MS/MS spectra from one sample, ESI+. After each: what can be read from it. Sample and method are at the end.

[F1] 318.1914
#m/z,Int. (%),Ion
99.0438,100,C5H7O2+
97.0646,44,C6H9O+
157.0858,41,C8H13O3+ (loss of C7H15NO3)
115.0753,36,C6H11O2+
101.0595,14,C5H9O2+
113.0596,13,C6H9O2+
123.0806,10,C8H11O+ (loss of C7H17NO5)
318.1902,8,C15H28NO6+ (precursor)
141.0911,7,C8H13O2+ (loss of C7H15NO4)
95.0857,6,C7H11+
Annotation?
Likely formula C15H24O6 ([M+NH4]+, ion C15H28NO6+). (p = 0.93). Eluted at 0.2 min.

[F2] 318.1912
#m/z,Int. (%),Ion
99.0439,100,C5H7O2+
97.0646,38,C6H9O+
115.0753,37,C6H11O2+
157.0861,32,C8H13O3+ (loss of C7H15NO3)
101.0597,14,C5H9O2+
113.0594,12,C6H9O2+
318.1902,9,C15H28NO6+ (precursor)
123.0804,7,C8H11O+ (loss of C7H17NO5)
141.0908,7,C8H13O2+ (loss of C7H15NO4)
125.0597,6,C7H9O2+ (loss of C8H19NO4)
What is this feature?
Likely formula C15H24O6 ([M+NH4]+, ion C15H28NO6+). (p = 0.93). Eluted at 0.4 min.

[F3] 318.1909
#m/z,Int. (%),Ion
99.0439,100,C5H7O2+
97.0645,48,C6H9O+
157.0860,44,C8H13O3+ (loss of C7H15NO3)
115.0752,36,C6H11O2+
101.0593,15,C5H9O2+
113.0594,14,C6H9O2+
123.0801,8,C8H11O+ (loss of C7H17NO5)
141.0912,8,C8H13O2+ (loss of C7H15NO4)
95.0852,8,C7H11+
111.0804,6,C7H11O+
Identity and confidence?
Likely formula C15H24O6 ([M+NH4]+, ion C15H28NO6+). (p = 0.93). Eluted at 0.6 min.

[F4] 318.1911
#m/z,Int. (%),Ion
99.0438,100,C5H7O2+
97.0646,46,C6H9O+
157.0860,42,C8H13O3+ (loss of C7H15NO3)
115.0752,37,C6H11O2+
101.0597,14,C5H9O2+
141.0908,10,C8H13O2+ (loss of C7H15NO4)
109.0643,9,C7H9O+
123.0800,8,C8H11O+ (loss of C7H17NO5)
113.0597,8,C6H9O2+
125.0596,7,C7H9O2+ (loss of C8H19NO4)
Which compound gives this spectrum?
Likely formula C15H24O6 ([M+NH4]+, ion C15H28NO6+). (p = 0.93). Eluted at 0.8 min.

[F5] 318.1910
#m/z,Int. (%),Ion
99.0439,100,C5H7O2+
97.0646,47,C6H9O+
157.0860,44,C8H13O3+ (loss of C7H15NO3)
115.0753,33,C6H11O2+
101.0595,18,C5H9O2+
113.0595,11,C6H9O2+
318.1885,9,C15H28NO6+ (precursor)
141.0915,8,C8H13O2+ (loss of C7H15NO4)
123.0806,8,C8H11O+ (loss of C7H17NO5)
109.0650,7,C7H9O+
Which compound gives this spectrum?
Likely formula C15H24O6 ([M+NH4]+, ion C15H28NO6+). (p = 0.93). Eluted at 1.1 min.

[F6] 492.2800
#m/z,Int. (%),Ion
99.0438,100,C5H7O2+
97.0645,83,C6H9O+
113.0595,50,C6H9O2+
115.0754,44,C6H11O2+
111.0803,38,C7H11O+
101.0597,38,C5H9O2+
123.0805,33,C8H11O+
131.0705,32,C6H11O3+
95.0854,24,C7H11+
139.0755,18,C8H11O2+
Which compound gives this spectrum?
Ion formula C23H42NO10+; adduct and structure open. (p = 0.95). Eluted at 2.2 min.

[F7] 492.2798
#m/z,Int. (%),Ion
99.0439,100,C5H7O2+
97.0646,84,C6H9O+
113.0596,58,C6H9O2+
115.0752,50,C6H11O2+
131.0704,45,C6H11O3+
101.0597,45,C5H9O2+
111.0804,42,C7H11O+
123.0801,35,C8H11O+
141.0904,22,C8H13O2+
109.0647,22,C7H9O+
What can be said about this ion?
Ion formula C23H42NO10+; adduct and structure open. (p = 0.95). Eluted at 2.4 min.

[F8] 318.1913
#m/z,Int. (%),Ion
99.0438,100,C5H7O2+
97.0645,43,C6H9O+
157.0860,40,C8H13O3+ (loss of C7H15NO3)
115.0753,35,C6H11O2+
101.0595,11,C5H9O2+
113.0595,10,C6H9O2+
123.0803,8,C8H11O+ (loss of C7H17NO5)
141.0913,8,C8H13O2+ (loss of C7H15NO4)
145.0495,6,C6H9O4+ (loss of C9H19NO2)
203.0921,6,C9H15O5+ (loss of C6H13NO)
What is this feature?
Likely formula C15H24O6 ([M+NH4]+, ion C15H28NO6+). (p = 0.93). Eluted at 2.9 min.

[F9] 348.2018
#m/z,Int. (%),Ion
97.0647,100,C6H9O+
99.0440,90,C5H7O2+
113.0598,87,C6H9O2+
169.0856,70,C9H13O3+ (loss of C7H17NO4)
127.0753,62,C7H11O2+
123.0806,60,C8H11O+
101.0595,59,C5H9O2+
109.0649,50,C7H9O+
330.2063,37,
157.0853,35,C8H13O3+ (loss of C8H17NO4)
Which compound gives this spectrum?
Ion formula C16H30NO7+; adduct and structure open. (p = 0.91). Eluted at 3.2 min.

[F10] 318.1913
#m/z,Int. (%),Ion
99.0439,100,C5H7O2+
97.0646,39,C6H9O+
157.0861,38,C8H13O3+ (loss of C7H15NO3)
115.0754,36,C6H11O2+
101.0596,12,C5H9O2+
123.0804,10,C8H11O+ (loss of C7H17NO5)
113.0596,9,C6H9O2+
169.0867,8,C9H13O3+ (loss of C6H15NO3)
111.0440,6,C6H7O2+
141.0917,6,C8H13O2+ (loss of C7H15NO4)
Best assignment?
Likely formula C15H24O6 ([M+NH4]+, ion C15H28NO6+). (p = 0.93). Eluted at 3.3 min.

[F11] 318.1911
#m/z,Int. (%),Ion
99.0439,100,C5H7O2+
97.0646,47,C6H9O+
157.0861,47,C8H13O3+ (loss of C7H15NO3)
115.0753,41,C6H11O2+
258.1779,36,
101.0595,19,C5H9O2+
113.0599,12,C6H9O2+
123.0802,11,C8H11O+ (loss of C7H17NO5)
141.0911,9,C8H13O2+ (loss of C7H15NO4)
156.1475,9,
Annotation?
Likely formula C15H24O6 ([M+NH4]+, ion C15H28NO6+). (p = 0.90). Eluted at 3.4 min.

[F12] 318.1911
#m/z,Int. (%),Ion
99.0439,100,C5H7O2+
97.0647,46,C6H9O+
157.0860,37,C8H13O3+ (loss of C7H15NO3)
115.0754,34,C6H11O2+
101.0596,13,C5H9O2+
113.0599,12,C6H9O2+
141.0917,10,C8H13O2+ (loss of C7H15NO4)
123.0804,8,C8H11O+ (loss of C7H17NO5)
95.0852,7,C7H11+
109.0645,6,C7H9O+
Identity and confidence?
Ion formula C15H28NO6+; adduct and structure open. (p = 0.99). Eluted at 3.6 min.

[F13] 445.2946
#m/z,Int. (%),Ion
271.2060,100,C19H27O+ (loss of C8H14O4)
253.1954,31,C19H25+ (loss of C8H16O5)
445.2947,13,C27H41O5+ (precursor)
427.2840,4,
409.2729,3,
121.1014,3,
159.1172,3,
175.1120,2,
157.1015,2,
109.1012,2,
Which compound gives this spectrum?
Likely formula C27H40O5 ([M+H]+, ion C27H41O5+). Likely class: Steroids and steroid derivatives. (p = 0.94). Eluted at 3.9 min.

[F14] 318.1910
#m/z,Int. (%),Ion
99.0438,100,C5H7O2+
97.0645,44,C6H9O+
157.0858,38,C8H13O3+ (loss of C7H15NO3)
115.0753,32,C6H11O2+
101.0596,13,C5H9O2+
141.0908,10,C8H13O2+ (loss of C7H15NO4)
113.0601,9,C6H9O2+
123.0806,6,C8H11O+ (loss of C7H17NO5)
109.0648,6,C7H9O+
125.0597,6,C7H9O2+ (loss of C8H19NO4)
What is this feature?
Ion formula C15H28NO6+; adduct and structure open. (p = 0.98). Eluted at 4.1 min.

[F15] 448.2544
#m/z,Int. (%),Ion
97.0646,100,C6H9O+
354.1917,92,C18H28NO6+ (loss of C3H10O3)
115.0751,89,C6H11O2+
169.0860,86,C9H13O3+
99.0439,77,C5H7O2+
353.1884,55,
113.0595,48,C6H9O2+
123.0802,39,C8H11O+
131.0705,35,C6H11O3+
391.1427,34,
Which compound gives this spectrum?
Formula only (level 4): ion C21H38NO9+; adduct uncertain. Eluted at 4.8 min.

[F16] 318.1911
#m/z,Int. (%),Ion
99.0439,100,C5H7O2+
97.0645,46,C6H9O+
157.0860,43,C8H13O3+ (loss of C7H15NO3)
115.0753,35,C6H11O2+
113.0597,14,C6H9O2+
101.0595,13,C5H9O2+
141.0912,8,C8H13O2+ (loss of C7H15NO4)
318.1897,8,C15H28NO6+ (precursor)
123.0807,7,C8H11O+ (loss of C7H17NO5)
109.0646,7,C7H9O+
What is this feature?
Likely formula C15H24O6 ([M+NH4]+, ion C15H28NO6+). (p = 0.93). Eluted at 5.0 min.

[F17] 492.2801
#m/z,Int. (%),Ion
99.0439,100,C5H7O2+
97.0646,81,C6H9O+
131.0703,46,C6H11O3+
113.0597,44,C6H9O2+
115.0754,39,C6H11O2+
101.0598,36,C5H9O2+
123.0803,27,C8H11O+
111.0803,25,C7H11O+
95.0854,23,C7H11+
474.4638,20,
Which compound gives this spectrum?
Ion formula C23H42NO10+; adduct and structure open. (p = 0.95). Eluted at 5.1 min.

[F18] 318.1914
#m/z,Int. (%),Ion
99.0439,100,C5H7O2+
97.0646,47,C6H9O+
157.0861,43,C8H13O3+ (loss of C7H15NO3)
115.0754,38,C6H11O2+
101.0597,14,C5H9O2+
113.0596,13,C6H9O2+
123.0804,9,C8H11O+ (loss of C7H17NO5)
141.0914,9,C8H13O2+ (loss of C7H15NO4)
109.0643,7,C7H9O+
95.0853,6,C7H11+
Identity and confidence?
Likely formula C15H24O6 ([M+NH4]+, ion C15H28NO6+). (p = 0.93). Eluted at 5.2 min.

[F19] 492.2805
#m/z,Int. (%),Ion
99.0439,100,C5H7O2+
97.0646,79,C6H9O+
113.0595,49,C6H9O2+
115.0751,44,C6H11O2+
131.0703,42,C6H11O3+
123.0803,40,C8H11O+
101.0596,37,C5H9O2+
111.0805,28,C7H11O+
95.0856,23,C7H11+
141.0902,14,C8H13O2+
What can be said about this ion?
Ion formula C23H42NO10+; adduct and structure open. (p = 0.95). Eluted at 5.3 min.

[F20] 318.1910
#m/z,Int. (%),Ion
99.0439,100,C5H7O2+
97.0646,40,C6H9O+
157.0861,35,C8H13O3+ (loss of C7H15NO3)
115.0753,34,C6H11O2+
113.0595,14,C6H9O2+
101.0597,14,C5H9O2+
123.0805,10,C8H11O+ (loss of C7H17NO5)
141.0909,9,C8H13O2+ (loss of C7H15NO4)
109.0645,8,C7H9O+
111.0801,8,C7H11O+
Best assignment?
Ion formula C15H28NO6+; adduct and structure open. (p = 0.98). Eluted at 5.3 min.

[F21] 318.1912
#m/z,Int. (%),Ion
99.0439,100,C5H7O2+
97.0645,42,C6H9O+
157.0861,41,C8H13O3+ (loss of C7H15NO3)
115.0753,36,C6H11O2+
101.0594,16,C5H9O2+
113.0596,14,C6H9O2+
123.0804,12,C8H11O+ (loss of C7H17NO5)
141.0909,10,C8H13O2+ (loss of C7H15NO4)
95.0854,7,C7H11+
169.0862,7,C9H13O3+ (loss of C6H15NO3)
Identity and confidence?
Likely formula C15H24O6 ([M+NH4]+, ion C15H28NO6+). (p = 0.93). Eluted at 5.5 min.

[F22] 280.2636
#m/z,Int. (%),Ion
280.2635,100,C18H34NO+ (precursor)
263.2372,63,C18H31O+ (loss of NH3)
245.2266,42,C18H29+ (loss of H2O + NH3)
109.1011,8,C8H13+ (loss of C10H21NO)
95.0853,7,C7H11+ (loss of C11H23NO)
123.1169,6,C9H15+ (loss of C9H19NO)
165.1639,6,C12H21+ (loss of C6H13NO)
179.1796,5,C13H23+ (loss of C5H11NO)
149.1326,5,C11H17+ (loss of C7H17NO)
151.1483,5,C11H19+ (loss of C7H15NO)
What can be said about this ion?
Ion formula C18H34NO+; adduct and structure open. Likely class: Fatty Acyls. (p = 1.00). Eluted at 5.6 min.

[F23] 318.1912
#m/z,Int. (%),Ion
99.0439,100,C5H7O2+
97.0646,47,C6H9O+
157.0860,41,C8H13O3+ (loss of C7H15NO3)
115.0753,36,C6H11O2+
101.0596,15,C5H9O2+
113.0595,14,C6H9O2+
141.0910,8,C8H13O2+ (loss of C7H15NO4)
125.0597,7,C7H9O2+ (loss of C8H19NO4)
109.0648,7,C7H9O+
123.0809,7,C8H11O+ (loss of C7H17NO5)
What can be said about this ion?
Likely formula C15H24O6 ([M+NH4]+, ion C15H28NO6+). (p = 0.93). Eluted at 5.7 min.

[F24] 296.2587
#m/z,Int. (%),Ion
279.2320,100,C18H31O2+ (loss of NH3)
127.1118,76,C8H15O+ (loss of C10H19NO)
135.1170,33,C10H15+ (loss of C8H19NO2)
169.1225,32,C10H17O2+ (loss of C8H17N)
109.1012,26,C8H13+ (loss of C10H21NO2)
261.2217,24,C18H29O+ (loss of H2O + NH3)
296.2587,19,C18H34NO2+ (precursor)
153.1275,18,C10H17O+ (loss of C8H17NO)
119.0856,14,C9H11+ (loss of C9H23NO2)
137.0963,10,C9H13O+ (loss of C9H21NO)
Identity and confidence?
Ion formula C18H34NO2+; adduct and structure open. (p = 0.98). Eluted at 5.8 min.

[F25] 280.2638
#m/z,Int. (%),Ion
280.2633,100,C18H34NO+ (precursor)
263.2373,73,C18H31O+ (loss of NH3)
245.2268,60,C18H29+ (loss of H2O + NH3)
95.0854,18,C7H11+ (loss of C11H23NO)
109.1012,17,C8H13+ (loss of C10H21NO)
135.1170,11,C10H15+ (loss of C8H19NO)
123.1170,11,C9H15+ (loss of C9H19NO)
149.1327,10,C11H17+ (loss of C7H17NO)
133.1014,8,C10H13+ (loss of C8H21NO)
175.1483,8,
Best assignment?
Ion formula C18H34NO+; adduct and structure open. (p = 1.00). Eluted at 5.8 min.

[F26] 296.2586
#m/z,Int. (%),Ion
279.2323,100,C18H31O2+ (loss of NH3)
141.1277,84,C9H17O+ (loss of C9H17NO)
121.1013,38,C9H13+ (loss of C9H21NO2)
127.1120,34,C8H15O+ (loss of C10H19NO)
261.2218,30,C18H29O+ (loss of H2O + NH3)
296.2589,27,C18H34NO2+ (precursor)
123.1170,23,C9H15+ (loss of C9H19NO2)
183.1383,22,C11H19O2+ (loss of C7H15N)
135.1171,19,C10H15+ (loss of C8H19NO2)
251.2376,18,C17H31O+ (loss of CH3NO)
Best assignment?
Ion formula C18H34NO2+; adduct and structure open. (p = 0.98). Eluted at 5.9 min.

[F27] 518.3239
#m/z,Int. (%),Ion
184.0735,100,C5H15NO4P+
104.1069,44,C5H14NO+
518.3242,19,C26H49NO7P+ (precursor)
500.3138,10,C26H47NO6P+ (loss of H2O)
258.1103,3,
335.2588,2,
124.9999,2,
Which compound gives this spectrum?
lysophosphatidylcholine; LPC 18:3; C26H48NO7P; [M+H]+. Double-bond position and branching are not determined. Eluted at 6.2 min.

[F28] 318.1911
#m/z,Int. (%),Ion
99.0440,100,C5H7O2+
157.0861,42,C8H13O3+ (loss of C7H15NO3)
97.0646,38,C6H9O+
115.0754,37,C6H11O2+
113.0596,17,C6H9O2+
101.0599,13,C5H9O2+
123.0805,10,C8H11O+ (loss of C7H17NO5)
141.0911,9,C8H13O2+ (loss of C7H15NO4)
95.0854,9,C7H11+
318.1869,8,
Best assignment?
Likely formula C15H24O6 ([M+NH4]+, ion C15H28NO6+). (p = 0.93). Eluted at 6.2 min.

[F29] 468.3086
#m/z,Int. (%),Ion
184.0736,100,C5H15NO4P+
104.1070,48,C5H14NO+
468.3091,27,C22H47NO7P+ (precursor)
450.2985,12,C22H45NO6P+ (loss of H2O)
285.2428,4,
258.1107,3,
391.2249,1,
Best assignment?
Lipid: LPC 14:0 (C22H46NO7P, [M+H]+). Branching and the place of the chain on the backbone are not determined. Eluted at 6.2 min.

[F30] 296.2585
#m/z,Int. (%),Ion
279.2319,100,C18H31O2+ (loss of NH3)
233.2266,96,C17H29+ (loss of CH5NO2)
261.2216,62,C18H29O+ (loss of H2O + NH3)
135.1169,58,C10H15+ (loss of C8H19NO2)
127.1118,47,C8H15O+ (loss of C10H19NO)
121.1012,40,C9H13+ (loss of C9H21NO2)
167.1432,34,C11H19O+ (loss of C7H15NO)
109.1011,33,C8H13+ (loss of C10H21NO2)
243.2108,33,C18H27+ (loss of 2 H2O + NH3)
296.2586,32,C18H34NO2+ (precursor)
Identity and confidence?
Ion formula C18H34NO2+; adduct and structure open. (p = 1.00). Eluted at 6.3 min.

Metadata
Species: Homo sapiens
Acquired on: LTQ Velos ETD
Study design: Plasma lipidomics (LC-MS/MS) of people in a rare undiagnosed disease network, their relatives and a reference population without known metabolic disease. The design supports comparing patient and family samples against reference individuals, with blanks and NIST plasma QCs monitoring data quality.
Material: blood plasma
Method: LC-MS/MS lipidomics positive mode
Clinical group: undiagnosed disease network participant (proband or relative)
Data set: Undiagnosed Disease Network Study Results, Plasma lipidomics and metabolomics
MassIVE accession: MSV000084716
